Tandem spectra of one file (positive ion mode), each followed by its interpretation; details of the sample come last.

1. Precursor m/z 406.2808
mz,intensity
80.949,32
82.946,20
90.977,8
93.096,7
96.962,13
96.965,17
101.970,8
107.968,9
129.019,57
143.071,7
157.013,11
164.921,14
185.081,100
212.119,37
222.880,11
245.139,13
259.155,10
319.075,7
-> C20H40NO7+; most likely C20H36O7 as [M+NH4]+. No structure assigned. Likely class: Carboxylic acids and derivatives. Estimated probability 0.93. RT 0.7 min. CE 27.5.
Annotated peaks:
  259.155: C13H23O5+ loss of C7H17NO2
  245.139: C12H21O5+ loss of C8H19NO2
  185.081: C9H13O4+
  157.013: C6H5O5+
  143.071: C7H11O3+
  129.019: C5H5O4+
Candidates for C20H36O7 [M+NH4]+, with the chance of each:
  CCCCCCOC(=O)C(O)(CC(=O)OCCCC)CC(=O)OCCCC: 20%
  CCCCCCOC(=O)CC(O)(CC(=O)OCCCC)C(=O)OCCCC (in silico): 12%
  something else: 68%

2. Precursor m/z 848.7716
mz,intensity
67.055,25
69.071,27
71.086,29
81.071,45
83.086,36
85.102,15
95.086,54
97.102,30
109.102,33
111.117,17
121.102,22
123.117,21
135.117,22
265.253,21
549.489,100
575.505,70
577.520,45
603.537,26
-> Lipid: TG 50:2 (C53H98O6, [M+NH4]+). RT 0.7 min. CE 27.5.
Annotated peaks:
  603.537: C39H71O4+
  549.489: C35H65O4+
  265.253: C18H33O+
  111.117: C8H15+
  109.102: C8H13+
  97.102: C7H13+
  95.086: C7H11+
  85.102: C6H13+
  83.086: C6H11+
  81.071: C6H9+
  71.086: C5H11+
  69.071: C5H9+
  67.055: C5H7+

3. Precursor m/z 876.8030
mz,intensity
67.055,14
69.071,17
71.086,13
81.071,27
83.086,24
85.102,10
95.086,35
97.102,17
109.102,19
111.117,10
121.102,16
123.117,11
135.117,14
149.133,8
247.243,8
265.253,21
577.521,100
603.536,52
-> [M+NH4]+ of TG 52:2, C55H102O6 (rule-based lipid annotation). RT 0.9 min. CE 27.5.
Annotated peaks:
  577.521: C37H69O4+
  265.253: C18H33O+
  247.243: C18H31+
  111.117: C8H15+
  109.102: C8H13+
  97.102: C7H13+
  95.086: C7H11+
  85.102: C6H13+
  83.086: C6H11+
  81.071: C6H9+
  71.086: C5H11+
  69.071: C5H9+
  67.055: C5H7+

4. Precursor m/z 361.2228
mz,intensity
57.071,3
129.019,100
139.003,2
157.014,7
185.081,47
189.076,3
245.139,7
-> Level 2: Tributyl citrate | C18H32O7 | [M+H]+ | CCCCOC(=O)CC(O)(CC(=O)OCCCC)C(=O)OCCCC. Belongs to Carboxylic acids and derivatives. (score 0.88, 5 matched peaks). RT 0.9 min. CE 27.5.
Annotated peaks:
  185.081: C9H13O4+ loss of C9H20O3
  157.014: C6H5O5+
  129.019: C5H5O4+
  57.071: C4H9+ (piece *CCCC)

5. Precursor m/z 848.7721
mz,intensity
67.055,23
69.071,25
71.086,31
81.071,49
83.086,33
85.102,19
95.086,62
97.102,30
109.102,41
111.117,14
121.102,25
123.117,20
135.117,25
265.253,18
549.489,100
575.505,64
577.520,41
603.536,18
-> Lipid: TG 50:2 (C53H98O6, [M+NH4]+). RT 0.9 min. CE 27.5.
Annotated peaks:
  603.536: C39H71O4+
  575.505: C37H67O4+
  549.489: C35H65O4+
  265.253: C18H33O+
  111.117: C8H15+
  109.102: C8H13+
  97.102: C7H13+
  95.086: C7H11+
  85.102: C6H13+
  83.086: C6H11+
  81.071: C6H9+
  71.086: C5H11+
  69.071: C5H9+
  67.055: C5H7+

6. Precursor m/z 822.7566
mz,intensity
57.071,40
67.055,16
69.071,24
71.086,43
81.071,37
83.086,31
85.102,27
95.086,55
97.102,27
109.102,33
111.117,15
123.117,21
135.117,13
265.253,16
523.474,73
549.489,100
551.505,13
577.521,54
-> [M+NH4]+ of TG 48:1, C51H96O6 (rule-based lipid annotation). RT 1.0 min. CE 27.5.
Annotated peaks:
  577.521: C37H69O4+
  551.505: C35H67O4+
  549.489: C35H65O4+
  523.474: C33H63O4+
  265.253: C18H33O+
  111.117: C8H15+
  109.102: C8H13+
  97.102: C7H13+
  95.086: C7H11+
  85.102: C6H13+
  83.086: C6H11+
  81.071: C6H9+
  71.086: C5H11+
  69.071: C5H9+
  67.055: C5H7+
  57.071: C4H9+

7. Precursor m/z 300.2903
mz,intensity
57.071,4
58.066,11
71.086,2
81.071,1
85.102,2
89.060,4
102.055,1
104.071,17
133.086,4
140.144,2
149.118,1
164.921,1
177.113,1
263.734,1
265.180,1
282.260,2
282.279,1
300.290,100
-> The ion is C18H38NO2+. Estimated probability 1.00. RT 1.0 min. CE 27.5.
Annotated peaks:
  300.290: precursor
  140.144: C9H18N+ loss of C9H20O2
  104.071: C4H10NO2+ loss of C14H28
  85.102: C6H13+
  71.086: C5H11+
  58.066: C3H8N+
  57.071: C4H9+
Candidates, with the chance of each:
  laurcetium, CCCCCCCCCCCC[N+](C)(C)CC(=O)OCC as [M]+: 6%
  carboxymethyl-dimethyl-tetradecylazanium, CCCCCCCCCCCCCC[N+](C)(C)CC(=O)O as [M+H]+: 4%
  something else: 90%

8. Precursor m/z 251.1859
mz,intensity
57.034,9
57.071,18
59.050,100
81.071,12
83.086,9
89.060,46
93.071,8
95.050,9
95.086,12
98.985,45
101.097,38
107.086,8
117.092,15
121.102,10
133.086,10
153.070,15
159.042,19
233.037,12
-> C12H27O5+; most likely C12H26O5 as [M+H]+. No structure assigned. Estimated probability 0.97. RT 1.0 min. CE 27.5.
Annotated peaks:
  133.086: C6H13O3+ loss of C6H14O2
  117.092: C6H13O2+ loss of C6H14O3
  107.086: C8H11+ loss of C4H16O5
  101.097: C6H13O+ loss of C6H14O4
  95.086: C7H11+ loss of C5H16O5
  95.050: C6H7O+ loss of C6H20O4
  93.071: C7H9+ loss of C5H18O5
  89.060: C4H9O2+ loss of C8H18O3
  83.086: C6H11+ loss of C6H16O5
  81.071: C6H9+ loss of C6H18O5
  59.050: C3H7O+ loss of C9H20O4
  57.071: C4H9+ loss of C8H18O5
  57.034: C3H5O+ loss of C9H22O4

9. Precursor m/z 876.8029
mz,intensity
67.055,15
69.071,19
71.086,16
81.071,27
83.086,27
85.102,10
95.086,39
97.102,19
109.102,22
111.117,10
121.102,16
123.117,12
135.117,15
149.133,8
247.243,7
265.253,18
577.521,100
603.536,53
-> Lipid: TG 52:2 (C55H102O6, [M+NH4]+). RT 1.1 min. CE 27.5.
Annotated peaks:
  603.536: C39H71O4+
  577.521: C37H69O4+
  265.253: C18H33O+
  247.243: C18H31+
  111.117: C8H15+
  109.102: C8H13+
  97.102: C7H13+
  95.086: C7H11+
  85.102: C6H13+
  83.086: C6H11+
  81.071: C6H9+
  71.086: C5H11+
  69.071: C5H9+
  67.055: C5H7+

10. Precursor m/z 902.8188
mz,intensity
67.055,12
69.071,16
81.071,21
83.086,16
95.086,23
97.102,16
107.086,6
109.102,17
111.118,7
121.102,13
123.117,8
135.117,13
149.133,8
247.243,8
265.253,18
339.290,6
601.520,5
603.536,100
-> [M+NH4]+ of TG 54:3, C57H104O6 (rule-based lipid annotation). RT 1.1 min. CE 27.5.
Annotated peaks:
  603.536: C39H71O4+
  339.290: C21H39O3+
  265.253: C18H33O+
  247.243: C18H31+
  111.118: C8H15+
  109.102: C8H13+
  107.086: C8H11+
  97.102: C7H13+
  95.086: C7H11+
  83.086: C6H11+
  81.071: C6H9+
  69.071: C5H9+
  67.055: C5H7+

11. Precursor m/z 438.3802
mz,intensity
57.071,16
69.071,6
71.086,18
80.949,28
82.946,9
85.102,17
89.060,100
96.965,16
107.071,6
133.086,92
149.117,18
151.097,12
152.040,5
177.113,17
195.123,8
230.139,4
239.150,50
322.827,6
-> C23H52NO6+; most likely C23H48O6 as [M+NH4]+. No structure assigned. Likely class: Organooxygen compounds. Estimated probability 0.94. RT 1.1 min. CE 27.5.
Annotated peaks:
  239.150: C10H23O6+ loss of C13H29N
  195.123: C8H19O5+
  151.097: C6H15O4+
  107.071: C4H11O3+
  85.102: C6H13+
  71.086: C5H11+
  69.071: C5H9+
  57.071: C4H9+
Candidates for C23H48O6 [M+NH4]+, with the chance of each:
  2-[2-[2-[2-(2-tridecoxyethoxy)ethoxy]ethoxy]ethoxy]ethanol, CCCCCCCCCCCCCOCCOCCOCCOCCOCCO: 30%
  something else: 70%

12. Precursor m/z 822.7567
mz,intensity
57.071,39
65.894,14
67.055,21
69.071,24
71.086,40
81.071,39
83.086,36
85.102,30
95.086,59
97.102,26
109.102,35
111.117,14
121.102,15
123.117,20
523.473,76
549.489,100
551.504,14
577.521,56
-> Lipid: TG 48:1 (C51H96O6, [M+NH4]+). RT 1.1 min. CE 27.5.
Annotated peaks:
  577.521: C37H69O4+
  549.489: C35H65O4+
  523.473: C33H63O4+
  111.117: C8H15+
  109.102: C8H13+
  97.102: C7H13+
  95.086: C7H11+
  85.102: C6H13+
  83.086: C6H11+
  81.071: C6H9+
  71.086: C5H11+
  69.071: C5H9+
  67.055: C5H7+
  57.071: C4H9+

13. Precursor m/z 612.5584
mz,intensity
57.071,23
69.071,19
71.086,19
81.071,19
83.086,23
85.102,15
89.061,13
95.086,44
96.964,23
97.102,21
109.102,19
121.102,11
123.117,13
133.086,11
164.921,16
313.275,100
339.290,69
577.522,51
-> Level 3: DG 16:0_18:1 | C37H70O5 | [M+NH4]+. Chain lengths come from the fragments; sn-positions and double-bond positions are open. RT 1.2 min. CE 27.5.
Annotated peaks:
  577.522: C37H69O4+ loss of H2O + NH3
  339.290: C21H39O3+
  313.275: C19H37O3+
  109.102: C8H13+
  97.102: C7H13+
  95.086: C7H11+
  85.102: C6H13+
  83.086: C6H11+
  81.071: C6H9+
  71.086: C5H11+
  69.071: C5H9+
  57.071: C4H9+

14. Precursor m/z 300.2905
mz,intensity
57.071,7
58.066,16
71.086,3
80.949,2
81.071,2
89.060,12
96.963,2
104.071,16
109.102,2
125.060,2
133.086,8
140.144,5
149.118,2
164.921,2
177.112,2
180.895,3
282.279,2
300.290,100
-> The ion is C18H38NO2+. Estimated probability 0.99. RT 1.2 min. CE 27.5.
Annotated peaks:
  300.290: precursor
  140.144: C9H18N+ loss of C9H20O2
  109.102: C8H13+ loss of C10H25NO2
  104.071: C4H10NO2+ loss of C14H28
  81.071: C6H9+
  71.086: C5H11+
  58.066: C3H8N+
  57.071: C4H9+

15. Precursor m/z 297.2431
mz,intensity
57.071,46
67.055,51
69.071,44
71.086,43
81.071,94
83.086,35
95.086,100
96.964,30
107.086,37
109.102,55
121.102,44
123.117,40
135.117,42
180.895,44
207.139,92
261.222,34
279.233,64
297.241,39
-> The ion is C18H33O3+. Estimated probability 0.99. RT 1.2 min. CE 27.5.
Annotated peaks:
  297.241: precursor
  279.233: C18H31O2+ loss of H2O
  261.222: C18H29O+ loss of 2 H2O
  109.102: C8H13+ loss of C10H20O3
  107.086: C8H11+ loss of C10H22O3
  95.086: C7H11+
  83.086: C6H11+
  81.071: C6H9+
  71.086: C5H11+
  69.071: C5H9+
  67.055: C5H7+
  57.071: C4H9+

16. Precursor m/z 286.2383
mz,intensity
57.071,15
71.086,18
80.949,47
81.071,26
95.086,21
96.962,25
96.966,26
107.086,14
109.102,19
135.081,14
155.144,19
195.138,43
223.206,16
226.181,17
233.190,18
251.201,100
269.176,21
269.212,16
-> C16H32NO3+; most likely C16H28O3 as [M+NH4]+. No structure assigned. Estimated probability 0.91. RT 1.2 min. CE 27.5.
Annotated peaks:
  269.212: C16H29O3+ loss of NH3
  251.201: C16H27O2+ loss of H2O + NH3
  233.190: C16H25O+ loss of 2 H2O + NH3
  226.181: C13H24NO2+ loss of C3H8O
  223.206: C15H27O+ loss of CH5NO2
  155.144: C10H19O+ loss of C6H13NO2
  135.081: C9H11O+ loss of C7H21NO2
  109.102: C8H13+ loss of C8H19NO3
  107.086: C8H11+ loss of C8H21NO3
  95.086: C7H11+ loss of C9H21NO3
  81.071: C6H9+
  71.086: C5H11+
  57.071: C4H9+

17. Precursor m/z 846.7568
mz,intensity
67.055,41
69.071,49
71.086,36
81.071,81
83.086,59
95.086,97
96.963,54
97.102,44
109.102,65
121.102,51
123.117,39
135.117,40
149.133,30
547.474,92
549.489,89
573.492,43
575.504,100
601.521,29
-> Level 3: TG 50:3 | C53H96O6 | [M+NH4]+. RT 1.2 min. CE 27.5.
Annotated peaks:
  601.521: C39H69O4+
  573.492: C37H65O4+
  547.474: C35H63O4+
  109.102: C8H13+
  97.102: C7H13+
  95.086: C7H11+
  83.086: C6H11+
  81.071: C6H9+
  71.086: C5H11+
  69.071: C5H9+
  67.055: C5H7+

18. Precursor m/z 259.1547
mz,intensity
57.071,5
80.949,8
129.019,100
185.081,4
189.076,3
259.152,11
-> C13H23O5+; most likely C13H22O5 as [M+H]+. No structure assigned. Likely class: Keto acids and derivatives. Estimated probability 0.96. RT 1.2 min. CE 27.5.
Annotated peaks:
  259.152: precursor
  129.019: C5H5O4+ loss of C8H18O
  57.071: C4H9+
Candidates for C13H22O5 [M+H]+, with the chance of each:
  bis(2-methylpropyl) 3-oxopentanedioate, CC(C)COC(=O)CC(=O)CC(=O)OCC(C)C: 9%
  dibutyl 3-oxopentanedioate, CCCCOC(=O)CC(=O)CC(=O)OCCCC: 8%
  dibutyl 2-acetylpropanedioate, CCCCOC(=O)C(C(C)=O)C(=O)OCCCC: 6%
  bis(2-methylpropyl) 2-acetylpropanedioate, CC(=O)C(C(=O)OCC(C)C)C(=O)OCC(C)C: 5%
  something else: 72%

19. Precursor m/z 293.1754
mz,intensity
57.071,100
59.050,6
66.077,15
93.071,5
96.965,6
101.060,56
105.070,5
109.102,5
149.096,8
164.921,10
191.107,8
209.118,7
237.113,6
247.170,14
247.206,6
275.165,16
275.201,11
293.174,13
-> The ion is C17H25O4+. Estimated probability 0.98. RT 1.2 min. CE 27.5.
Annotated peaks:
  293.174: precursor
  275.165: C17H23O3+ loss of H2O
  247.170: C16H23O2+ loss of CH2O2
  237.113: C13H17O4+ loss of C4H8
  209.118: C12H17O3+ loss of C5H8O
  191.107: C12H15O2+ loss of C5H10O2
  149.096: C10H13O+ loss of C7H12O3
  109.102: C8H13+ loss of C9H12O4
  105.070: C8H9+ loss of C9H16O4
  101.060: C5H9O2+ loss of C12H16O2
  93.071: C7H9+
  59.050: C3H7O+
  57.071: C4H9+

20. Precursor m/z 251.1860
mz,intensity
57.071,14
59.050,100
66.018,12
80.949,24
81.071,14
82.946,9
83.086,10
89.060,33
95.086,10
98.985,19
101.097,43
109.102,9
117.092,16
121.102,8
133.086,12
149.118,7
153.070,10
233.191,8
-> C12H27O5+; most likely C12H26O5 as [M+H]+. No structure assigned. Estimated probability 0.97. RT 1.2 min. CE 27.5.
Annotated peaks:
  133.086: C6H13O3+ loss of C6H14O2
  117.092: C6H13O2+ loss of C6H14O3
  109.102: C8H13+ loss of C4H14O5
  101.097: C6H13O+ loss of C6H14O4
  95.086: C7H11+ loss of C5H16O5
  89.060: C4H9O2+ loss of C8H18O3
  83.086: C6H11+ loss of C6H16O5
  81.071: C6H9+ loss of C6H18O5
  59.050: C3H7O+ loss of C9H20O4
  57.071: C4H9+ loss of C8H18O5

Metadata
Source: Homo sapiens
Acquired on: Thermo Q Exactive Orbitrap
Study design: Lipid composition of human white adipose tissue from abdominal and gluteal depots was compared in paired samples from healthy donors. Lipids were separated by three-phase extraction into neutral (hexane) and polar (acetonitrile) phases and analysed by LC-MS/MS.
Run details: clinical group: healthy; material: adipose tissue; extract: hexane phase (neutral lipids); chromatography: Reversed phase; Thermo Accucore C18 (150 x 2.1mm,2.6um); extraction phase: HEX
Dataset: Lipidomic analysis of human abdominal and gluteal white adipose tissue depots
